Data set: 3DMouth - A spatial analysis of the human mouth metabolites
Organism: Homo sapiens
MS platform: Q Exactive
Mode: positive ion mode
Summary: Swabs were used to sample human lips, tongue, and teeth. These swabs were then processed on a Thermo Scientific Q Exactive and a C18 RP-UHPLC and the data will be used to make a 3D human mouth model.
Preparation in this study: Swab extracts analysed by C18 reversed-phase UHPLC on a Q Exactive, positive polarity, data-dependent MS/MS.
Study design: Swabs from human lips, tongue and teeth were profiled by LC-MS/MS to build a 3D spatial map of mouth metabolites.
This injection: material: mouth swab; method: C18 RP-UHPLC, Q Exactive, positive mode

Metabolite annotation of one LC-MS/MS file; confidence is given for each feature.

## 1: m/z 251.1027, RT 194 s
[251.1023: 100 = C12H15N2O4+ precursor; 233.0919: 3; 215.0813: 8 = C12H11N2O2+ loss of 2 H2O; 207.1126: 10 = C11H15N2O2+ loss of CO2; 194.0640: 5; 193.0607: 47 = C9H9N2O3+ loss of C3H6O; 189.1021: 9 = C11H13N2O+ loss of CH2O3; 187.0865: 7 = C11H11N2O+ loss of CH2O2 + H2O; 176.0536: 10; 175.0501: 87 = C9H7N2O2+ loss of C3H8O2; 164.1069: 4 = C10H14NO+ loss of C2HNO3; 163.1228: 6 = C10H15N2+ loss of C2O4; 161.1072: 4 = C10H13N2+ loss of C2H2O4; 150.0551: 3; 149.0709: 11 = C8H9N2O+ loss of C4H6O3; 147.0551: 12 = C8H7N2O+ loss of C4H8O3; 146.0963: 3; 132.0442: 3; 106.0653: 2; 104.0498: 4 = C7H6N+ loss of C5H9NO4; 99.0445: 8 = C5H7O2+ loss of C7H8N2O2]
Result: Likely formula C12H14N2O4 ([M+H]+, ion C12H15N2O4+). Estimated probability 0.98.

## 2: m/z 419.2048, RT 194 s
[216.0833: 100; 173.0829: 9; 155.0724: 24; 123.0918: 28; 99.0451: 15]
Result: No annotation.

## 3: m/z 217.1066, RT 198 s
[217.1068: 61; 199.0964: 8 = C10H15O4+ loss of H2O; 174.0841: 7; 173.0807: 63; 156.0735: 11; 155.0701: 100; 129.0547: 22 = C6H9O3+ loss of C4H8O2; 127.0754: 6 = C7H11O2+ loss of C3H6O3; 113.0600: 2; 112.0476: 4; 111.0443: 48 = C6H7O2+ loss of C4H10O3; 101.0601: 12 = C5H9O2+ loss of C5H8O3; 89.0602: 8 = C4H9O2+ loss of C6H8O3; 89.0237: 3; 87.0445: 7 = C4H7O2+ loss of C6H10O3; 85.0653: 4; 83.0860: 3; 83.0497: 17 = C5H7O+ loss of C5H10O4]
Result: Ion formula C10H17O5+; adduct and structure open. May be an in-source fragment. Estimated probability 0.99.
